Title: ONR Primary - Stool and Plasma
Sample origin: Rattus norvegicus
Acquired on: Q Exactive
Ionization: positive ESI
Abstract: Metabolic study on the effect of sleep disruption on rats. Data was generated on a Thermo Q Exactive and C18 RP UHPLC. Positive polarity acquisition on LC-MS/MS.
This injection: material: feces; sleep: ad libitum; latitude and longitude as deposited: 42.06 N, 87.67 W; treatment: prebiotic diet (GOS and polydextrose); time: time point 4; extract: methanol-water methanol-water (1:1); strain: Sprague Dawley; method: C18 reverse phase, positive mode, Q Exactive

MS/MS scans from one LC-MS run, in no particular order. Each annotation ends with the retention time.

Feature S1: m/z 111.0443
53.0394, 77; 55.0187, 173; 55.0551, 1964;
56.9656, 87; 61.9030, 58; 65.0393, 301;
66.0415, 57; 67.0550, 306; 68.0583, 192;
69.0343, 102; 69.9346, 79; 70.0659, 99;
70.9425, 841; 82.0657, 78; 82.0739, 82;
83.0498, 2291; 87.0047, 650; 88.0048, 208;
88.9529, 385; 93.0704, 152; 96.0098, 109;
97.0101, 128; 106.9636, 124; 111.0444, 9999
Ion formula C6H7O2+; adduct and structure open. Confidence 1.00. RT 3.3 min.
Annotated peaks: 55.0187 C3H3O+ loss of C3H4O | 55.0551 C4H7+ loss of C2O2 | 65.0393 C5H5+ loss of CH2O2 | 67.0550 C5H7+ loss of CO2 | 69.0343 C4H5O+ loss of C2H2O | 83.0498 C5H7O+ loss of CO | 111.0444 precursor

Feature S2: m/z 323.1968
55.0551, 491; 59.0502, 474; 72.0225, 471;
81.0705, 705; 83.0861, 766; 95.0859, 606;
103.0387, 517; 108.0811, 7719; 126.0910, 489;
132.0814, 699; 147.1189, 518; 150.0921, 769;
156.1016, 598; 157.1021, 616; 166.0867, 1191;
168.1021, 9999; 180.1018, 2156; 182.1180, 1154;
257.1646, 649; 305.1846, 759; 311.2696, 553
Ion formula probably C17H27N2O4+. Confidence 0.64. RT 3.4 min.
Annotated peaks: 55.0551 C4H7+ | 59.0502 C3H7O+ | 81.0705 C6H9+ | 83.0861 C6H11+ | 95.0859 C7H11+ | 103.0387 C4H7O3+ | 108.0811 C7H10N+ | 126.0910 C7H12NO+ loss of C10H15NO3 | 132.0814 C9H10N+ loss of C8H17NO4 | 150.0921 C9H12NO+ loss of C8H15NO3 | 156.1016 C8H14NO2+ loss of C9H13NO2 | 157.1021 C12H13+ loss of C5H14N2O4 | 166.0867 C9H12NO2+ loss of C8H15NO2 | 168.1021 C9H14NO2+ loss of C8H13NO2 | 180.1018 C10H14NO2+ loss of C7H13NO2 | 182.1180 C10H16NO2+ loss of C7H11NO2 | 257.1646 C16H21N2O+ loss of CH6O3

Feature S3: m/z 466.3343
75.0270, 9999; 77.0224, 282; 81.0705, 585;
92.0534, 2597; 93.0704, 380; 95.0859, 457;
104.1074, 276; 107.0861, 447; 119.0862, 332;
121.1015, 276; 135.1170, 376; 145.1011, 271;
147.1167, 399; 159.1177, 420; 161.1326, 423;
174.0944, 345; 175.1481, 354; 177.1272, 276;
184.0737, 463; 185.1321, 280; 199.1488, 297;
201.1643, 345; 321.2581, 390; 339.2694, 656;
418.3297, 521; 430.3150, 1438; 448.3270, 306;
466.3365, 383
Ion C27H48NO3S+, likely [M+H]+ of C27H47NO3S; structure open. Class: Steroids and steroid derivatives. Confidence 0.83. RT 5.3 min.
Annotated peaks: 75.0270 C3H7S+ | 81.0705 C6H9+ | 92.0534 C3H10NS+ | 95.0859 C7H11+ | 107.0861 C8H11+ | 159.1177 C12H15+ | 161.1326 C12H17+ | 339.2694 C24H35O+ loss of C3H13NO2S | 430.3150 C27H44NOS+ loss of 2 H2O | 466.3365 precursor
Chance of each structure for C27H47NO3S [M+H]+: CSCCNC(=O)CCC(C)C1CCC2C3CCC4CC(O)CCC4(C)C3CC(O)C12C, p=0.16 | CSCCNC(=O)CCC(C)C1CCC2C3C(O)CC4CC(O)CCC4(C)C3CCC12C, p=0.11 | CSCCNC(=O)CCC(C)C1CCC2C3CC(O)C4CC(O)CCC4(C)C3CCC12C (in silico), p=0.03 | not listed, p=0.70

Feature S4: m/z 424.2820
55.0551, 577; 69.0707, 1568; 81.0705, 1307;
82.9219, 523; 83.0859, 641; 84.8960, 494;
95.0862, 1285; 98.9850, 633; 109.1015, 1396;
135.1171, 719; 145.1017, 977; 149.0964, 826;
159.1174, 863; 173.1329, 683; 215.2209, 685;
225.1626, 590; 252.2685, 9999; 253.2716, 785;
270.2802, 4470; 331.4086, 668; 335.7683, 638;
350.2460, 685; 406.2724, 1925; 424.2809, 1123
Ion C20H43NO6P+, likely [M+H]+ of C20H42NO6P; structure open. Class: Glycerophospholipids. Confidence 0.85. RT 6.1 min.
Annotated peaks: 55.0551 C4H7+ | 69.0707 C5H9+ | 81.0705 C6H9+ | 83.0859 C6H11+ | 95.0862 C7H11+ | 98.9850 H4O4P+ | 109.1015 C8H13+ | 135.1171 C10H15+ | 145.1017 C11H13+ | 149.0964 C10H13O+ | 159.1174 C12H15+ | 173.1329 C13H17+ | 225.1626 C10H26O3P+ loss of C10H17NO3 | 252.2685 C17H34N+ loss of C3H9O6P | 270.2802 C17H36NO+ loss of C3H7O5P | 350.2460 C17H37NO4P+ loss of C3H6O2 | 406.2724 C20H41NO5P+ loss of H2O | 424.2809 precursor

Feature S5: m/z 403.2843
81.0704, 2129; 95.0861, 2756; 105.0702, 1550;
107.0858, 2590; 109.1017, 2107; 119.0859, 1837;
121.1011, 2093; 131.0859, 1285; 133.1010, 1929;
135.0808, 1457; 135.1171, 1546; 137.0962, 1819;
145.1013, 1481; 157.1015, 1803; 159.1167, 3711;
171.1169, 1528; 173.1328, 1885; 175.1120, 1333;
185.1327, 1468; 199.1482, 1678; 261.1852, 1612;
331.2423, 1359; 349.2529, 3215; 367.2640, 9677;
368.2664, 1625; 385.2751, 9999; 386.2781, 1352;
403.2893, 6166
Level 3: related to the [M+H-2H2O]+ ion of Muricholic acid, CC(CCC(=O)O)C1CCC2C3C(O)C(O)C4CC(O)CCC4(C)C3CCC12C, with +CH2O (+30.0106 Da). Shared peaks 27, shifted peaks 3. That gives C25H39O4+. The formula is firmer than the structure. RT 4.6 min.
Annotated peaks: 81.0704 C6H9+ | 95.0861 C7H11+ | 105.0702 C8H9+ | 107.0858 C8H11+ | 109.1017 C8H13+ | 119.0859 C9H11+ | 121.1011 C9H13+ | 131.0859 C10H11+ | 133.1010 C10H13+ | 135.0808 C9H11O+ | 135.1171 C10H15+ | 137.0962 C9H13O+ | 145.1013 C11H13+ | 157.1015 C12H13+ | 159.1167 C12H15+ | 173.1328 C13H17+ | 175.1120 C12H15O+ | 185.1327 C14H17+ | 199.1482 C15H19+ | 349.2529 C25H33O+ loss of 3 H2O | 367.2640 C25H35O2+ loss of 2 H2O | 385.2751 C25H37O3+ loss of H2O | 403.2893 precursor

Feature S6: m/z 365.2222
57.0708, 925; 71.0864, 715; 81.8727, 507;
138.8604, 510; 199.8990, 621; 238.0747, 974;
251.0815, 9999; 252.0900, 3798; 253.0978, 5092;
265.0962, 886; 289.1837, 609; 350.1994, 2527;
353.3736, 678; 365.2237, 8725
Ion C23H29N2O2+, likely [M+H]+ of C23H28N2O2; structure open. Class: Anthracenes. Confidence 0.94. RT 8.4 min.
Annotated peaks: 57.0708 C4H9+ | 71.0864 C5H11+ | 251.0815 C15H11N2O2+ loss of C8H18 | 252.0900 C15H12N2O2+• | 253.0978 C15H13N2O2+ loss of C8H16 | 350.1994 C22H26N2O2+• | 365.2237 precursor
Chance of each structure for C23H28N2O2 [M+H]+: 1-(methylamino)-4-(octylamino)anthracene-9,10-dione, CCCCCCCCNc1ccc(NC)c2c1C(=O)c1ccccc1C2=O, p=0.47 | 1-(2-ethylhexylamino)-4-(methylamino)anthracene-9,10-dione, CCCCC(CC)CNc1ccc(NC)c2c1C(=O)c1ccccc1C2=O, p=0.18 | not listed, p=0.35

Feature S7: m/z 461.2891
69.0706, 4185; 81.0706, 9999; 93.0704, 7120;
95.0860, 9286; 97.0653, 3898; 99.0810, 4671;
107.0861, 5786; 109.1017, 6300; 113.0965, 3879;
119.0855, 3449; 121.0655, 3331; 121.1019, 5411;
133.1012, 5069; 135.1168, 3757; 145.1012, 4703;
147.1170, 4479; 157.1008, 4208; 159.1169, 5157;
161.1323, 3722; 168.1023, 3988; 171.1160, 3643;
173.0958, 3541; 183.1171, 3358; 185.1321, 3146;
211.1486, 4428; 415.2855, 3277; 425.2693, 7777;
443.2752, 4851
Ion formula C27H41O6+; adduct and structure open. Confidence 0.96. RT 3.8 min.
Annotated peaks: 69.0706 C5H9+ | 81.0706 C6H9+ | 93.0704 C7H9+ | 95.0860 C7H11+ | 97.0653 C6H9O+ | 99.0810 C6H11O+ | 107.0861 C8H11+ | 109.1017 C8H13+ | 113.0965 C7H13O+ | 119.0855 C9H11+ | 121.0655 C8H9O+ | 121.1019 C9H13+ | 133.1012 C10H13+ | 135.1168 C10H15+ | 145.1012 C11H13+ | 147.1170 C11H15+ | 157.1008 C12H13+ | 159.1169 C12H15+ | 161.1323 C12H17+ | 173.0958 C12H13O+ | 183.1171 C14H15+ | 185.1321 C14H17+ | 211.1486 C16H19+ | 415.2855 C26H39O4+ loss of CH2O2 | 425.2693 C27H37O4+ loss of 2 H2O

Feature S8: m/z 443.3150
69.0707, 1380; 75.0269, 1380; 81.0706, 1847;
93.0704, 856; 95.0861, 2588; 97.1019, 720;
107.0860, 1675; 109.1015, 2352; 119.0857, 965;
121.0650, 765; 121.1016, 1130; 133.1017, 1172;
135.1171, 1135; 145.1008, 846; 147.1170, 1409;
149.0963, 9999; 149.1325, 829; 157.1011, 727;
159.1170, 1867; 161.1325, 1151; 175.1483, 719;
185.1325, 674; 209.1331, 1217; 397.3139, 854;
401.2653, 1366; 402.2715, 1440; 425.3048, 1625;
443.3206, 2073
Ion formula probably C28H43O4+. Confidence 0.50. RT 5.4 min.
Annotated peaks: 69.0707 C5H9+ | 81.0706 C6H9+ | 93.0704 C7H9+ | 95.0861 C7H11+ | 97.1019 C7H13+ | 107.0860 C8H11+ | 109.1015 C8H13+ | 119.0857 C9H11+ | 121.0650 C8H9O+ | 121.1016 C9H13+ | 133.1017 C10H13+ | 135.1171 C10H15+ | 145.1008 C11H13+ | 147.1170 C11H15+ | 149.0963 C10H13O+ | 149.1325 C11H17+ | 157.1011 C12H13+ | 159.1170 C12H15+ | 161.1325 C12H17+ | 175.1483 C13H19+ | 185.1325 C14H17+ | 209.1331 C16H17+ | 425.3048 C28H41O3+ loss of H2O | 443.3206 precursor

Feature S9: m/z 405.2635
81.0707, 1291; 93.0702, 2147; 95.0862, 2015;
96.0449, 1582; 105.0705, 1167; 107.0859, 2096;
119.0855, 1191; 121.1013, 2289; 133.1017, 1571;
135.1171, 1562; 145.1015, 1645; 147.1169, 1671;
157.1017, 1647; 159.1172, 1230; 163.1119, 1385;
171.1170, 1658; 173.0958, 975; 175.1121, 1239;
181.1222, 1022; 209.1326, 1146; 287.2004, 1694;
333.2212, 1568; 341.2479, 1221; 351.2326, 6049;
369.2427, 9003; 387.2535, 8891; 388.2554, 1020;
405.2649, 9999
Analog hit: cholic acid | CC(CCC(=O)O)C1CCC2C3C(O)CC4CC(O)CCC4(C)C3CC(O)C12C | [M+H-H2O]+ | delta +13.9793 | +O -H2. 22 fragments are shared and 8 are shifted. Ion formula C24H37O5+. The link is tentative. RT 4.4 min.
Annotated peaks: 81.0707 C6H9+ | 93.0702 C7H9+ | 95.0862 C7H11+ | 105.0705 C8H9+ | 107.0859 C8H11+ | 119.0855 C9H11+ | 121.1013 C9H13+ | 133.1017 C10H13+ | 135.1171 C10H15+ | 145.1015 C11H13+ | 147.1169 C11H15+ | 157.1017 C12H13+ | 159.1172 C12H15+ | 163.1119 C11H15O+ | 171.1170 C13H15+ | 173.0958 C12H13O+ | 175.1121 C12H15O+ | 351.2326 C24H31O2+ loss of 3 H2O | 369.2427 C24H33O3+ loss of 2 H2O | 387.2535 C24H35O4+ loss of H2O | 405.2649 precursor

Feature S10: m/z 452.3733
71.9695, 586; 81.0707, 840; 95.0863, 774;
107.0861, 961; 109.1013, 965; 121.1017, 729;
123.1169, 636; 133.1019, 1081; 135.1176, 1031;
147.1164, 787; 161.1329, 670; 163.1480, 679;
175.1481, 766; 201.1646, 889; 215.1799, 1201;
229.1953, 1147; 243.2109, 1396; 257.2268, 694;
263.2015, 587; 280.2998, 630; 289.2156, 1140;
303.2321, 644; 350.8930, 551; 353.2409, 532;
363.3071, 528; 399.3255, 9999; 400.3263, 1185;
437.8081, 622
Ion C27H50NO4+, likely [M+NH4]+ of C27H46O4; structure open. Class: Steroids and steroid derivatives. Confidence 0.89. RT 6.8 min.
Annotated peaks: 81.0707 C6H9+ | 95.0863 C7H11+ | 107.0861 C8H11+ | 109.1013 C8H13+ | 121.1017 C9H13+ | 123.1169 C9H15+ | 133.1019 C10H13+ | 135.1176 C10H15+ | 147.1164 C11H15+ | 161.1329 C12H17+ | 163.1480 C12H19+ | 175.1481 C13H19+ | 201.1646 C15H21+ | 215.1799 C16H23+ | 229.1953 C17H25+ | 243.2109 C18H27+ | 263.2015 C17H27O2+ loss of C10H23NO2 | 280.2998 C19H38N+ loss of C8H12O4 | 399.3255 C27H43O2+ loss of 2 H2O + NH3
Chance of each structure for C27H46O4 [M+NH4]+: 3beta,7beta-Dihydroxy-5beta-cholestan-26-oic acid, CC(CCCC(C)C1CCC2C3C(O)CC4CC(O)CCC4(C)C3CCC12C)C(=O)O, p=0.29 | 3beta,12alpha-Dihydroxy-5beta-cholestan-26-oic acid, CC(CCCC(C)C1CCC2C3CCC4CC(O)CCC4(C)C3CC(O)C12C)C(=O)O, p=0.10 | not listed, p=0.61

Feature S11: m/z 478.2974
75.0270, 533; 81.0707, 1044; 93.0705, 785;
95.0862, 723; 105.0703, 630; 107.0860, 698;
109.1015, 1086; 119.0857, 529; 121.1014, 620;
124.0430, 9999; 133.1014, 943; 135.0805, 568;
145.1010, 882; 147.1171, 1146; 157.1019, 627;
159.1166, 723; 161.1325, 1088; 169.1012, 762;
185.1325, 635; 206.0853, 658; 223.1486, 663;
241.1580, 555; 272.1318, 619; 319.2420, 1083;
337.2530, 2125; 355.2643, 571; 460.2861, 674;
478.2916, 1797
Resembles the [M+H-2H2O]+ spectrum of taurohyocholic acid (CC(CCC(=O)NCCS(=O)(=O)O)C1CCC2C3C(O)C(O)C4CC(O)CCC4(C)C3CCC12C, m/z 480.2778); the precursor differs by +CH2 -O. 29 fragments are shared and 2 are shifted. That gives C27H44NO4S+. Treat the relationship as a lead only. RT 4.2 min.
Annotated peaks: 81.0707 C6H9+ | 93.0705 C7H9+ | 95.0862 C7H11+ | 105.0703 C8H9+ | 107.0860 C8H11+ | 109.1015 C8H13+ | 119.0857 C9H11+ | 121.1014 C9H13+ | 124.0430 C3H10NO2S+ | 133.1014 C10H13+ | 145.1010 C11H13+ | 147.1171 C11H15+ | 157.1019 C12H13+ | 159.1166 C12H15+ | 161.1325 C12H17+ | 169.1012 C13H13+ | 185.1325 C14H17+ | 206.0853 C8H16NO3S+ | 223.1486 C17H19+ | 319.2420 C24H31+ loss of C3H13NO4S | 337.2530 C24H33O+ loss of C3H11NO3S

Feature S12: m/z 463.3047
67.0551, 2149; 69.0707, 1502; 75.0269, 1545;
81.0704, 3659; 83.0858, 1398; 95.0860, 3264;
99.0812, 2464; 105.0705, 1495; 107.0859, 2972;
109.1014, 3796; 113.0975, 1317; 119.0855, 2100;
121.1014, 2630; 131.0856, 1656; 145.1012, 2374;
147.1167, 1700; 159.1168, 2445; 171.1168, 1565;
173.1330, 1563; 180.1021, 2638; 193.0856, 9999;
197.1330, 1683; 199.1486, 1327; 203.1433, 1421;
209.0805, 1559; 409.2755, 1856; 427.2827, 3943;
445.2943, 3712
Ion formula C27H43O6+; adduct and structure open. Confidence 0.92. RT 3.8 min.
Annotated peaks: 67.0551 C5H7+ | 69.0707 C5H9+ | 81.0704 C6H9+ | 83.0858 C6H11+ | 95.0860 C7H11+ | 99.0812 C6H11O+ | 105.0705 C8H9+ | 107.0859 C8H11+ | 109.1014 C8H13+ | 119.0855 C9H11+ | 121.1014 C9H13+ | 131.0856 C10H11+ | 145.1012 C11H13+ | 147.1167 C11H15+ | 159.1168 C12H15+ | 171.1168 C13H15+ | 173.1330 C13H17+ | 193.0856 C11H13O3+ | 197.1330 C15H17+ | 199.1486 C15H19+ | 203.1433 C14H19O+ | 209.0805 C11H13O4+ | 409.2755 C27H37O3+ loss of 3 H2O | 445.2943 C27H41O5+ loss of H2O

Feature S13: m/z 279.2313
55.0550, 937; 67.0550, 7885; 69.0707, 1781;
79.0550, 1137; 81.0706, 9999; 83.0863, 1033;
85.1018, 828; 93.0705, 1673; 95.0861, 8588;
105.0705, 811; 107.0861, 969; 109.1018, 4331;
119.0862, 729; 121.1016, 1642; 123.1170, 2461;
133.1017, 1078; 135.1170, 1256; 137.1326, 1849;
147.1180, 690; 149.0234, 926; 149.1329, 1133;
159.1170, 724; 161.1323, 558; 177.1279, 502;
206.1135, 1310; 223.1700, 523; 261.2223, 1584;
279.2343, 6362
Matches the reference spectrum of FA 18:3: C18H30O2, ion [M+H]+. Class: fatty acid. RT 4.6 min.
Annotated peaks: 55.0550 C4H7+ | 67.0550 C5H7+ | 69.0707 C5H9+ | 79.0550 C6H7+ | 81.0706 C6H9+ loss of C12H22O2 | 83.0863 C6H11+ loss of C12H20O2 | 93.0705 C7H9+ loss of C11H22O2 | 95.0861 C7H11+ loss of C11H20O2 | 105.0705 C8H9+ loss of C10H22O2 | 107.0861 C8H11+ loss of C10H20O2 | 109.1018 C8H13+ loss of C10H18O2 | 119.0862 C9H11+ loss of C9H20O2 | 121.1016 C9H13+ loss of C9H18O2 | 123.1170 C9H15+ loss of C9H16O2 | 133.1017 C10H13+ loss of C8H18O2 | 135.1170 C10H15+ loss of C8H16O2 | 137.1326 C10H17+ loss of C8H14O2 | 147.1180 C11H15+ loss of C7H16O2 | 149.1329 C11H17+ loss of C7H14O2 | 161.1323 C12H17+ loss of C6H14O2 | 177.1279 C12H17O+ loss of C6H14O | 223.1700 C14H23O2+ loss of C4H8 | 261.2223 C18H29O+ loss of H2O | 279.2343 precursor

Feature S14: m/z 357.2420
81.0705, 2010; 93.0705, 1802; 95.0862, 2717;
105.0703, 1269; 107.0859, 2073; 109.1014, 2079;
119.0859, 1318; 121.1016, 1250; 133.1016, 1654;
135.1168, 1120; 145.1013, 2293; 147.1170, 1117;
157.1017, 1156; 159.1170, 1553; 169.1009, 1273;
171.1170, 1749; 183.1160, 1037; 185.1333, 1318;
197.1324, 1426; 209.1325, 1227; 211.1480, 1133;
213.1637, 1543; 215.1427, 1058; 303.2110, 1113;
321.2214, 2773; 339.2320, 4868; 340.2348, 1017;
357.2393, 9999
Level 3: related to the [M+H-H2O]+ ion of Gitoxigenin, CC12CCC(O)CC1CCC1C2CCC2(C)C(C3=CC(=O)OC3)C(O)CC12O, with -O (-15.9949 Da). 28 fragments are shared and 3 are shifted. That gives C23H33O3+. Treat the relationship as a lead only. RT 4.2 min.
Annotated peaks: 81.0705 C6H9+ | 93.0705 C7H9+ | 95.0862 C7H11+ | 105.0703 C8H9+ | 107.0859 C8H11+ | 109.1014 C8H13+ | 119.0859 C9H11+ | 121.1016 C9H13+ | 133.1016 C10H13+ | 135.1168 C10H15+ | 145.1013 C11H13+ | 147.1170 C11H15+ | 157.1017 C12H13+ | 159.1170 C12H15+ loss of C11H18O3 | 169.1009 C13H13+ loss of C10H20O3 | 171.1170 C13H15+ loss of C10H18O3 | 185.1333 C14H17+ loss of C9H16O3 | 197.1324 C15H17+ loss of C8H16O3 | 209.1325 C16H17+ loss of C7H16O3 | 211.1480 C16H19+ loss of C7H14O3 | 303.2110 C23H27+ loss of 3 H2O | 321.2214 C23H29O+ loss of 2 H2O | 339.2320 C23H31O2+ loss of H2O | 357.2393 precursor
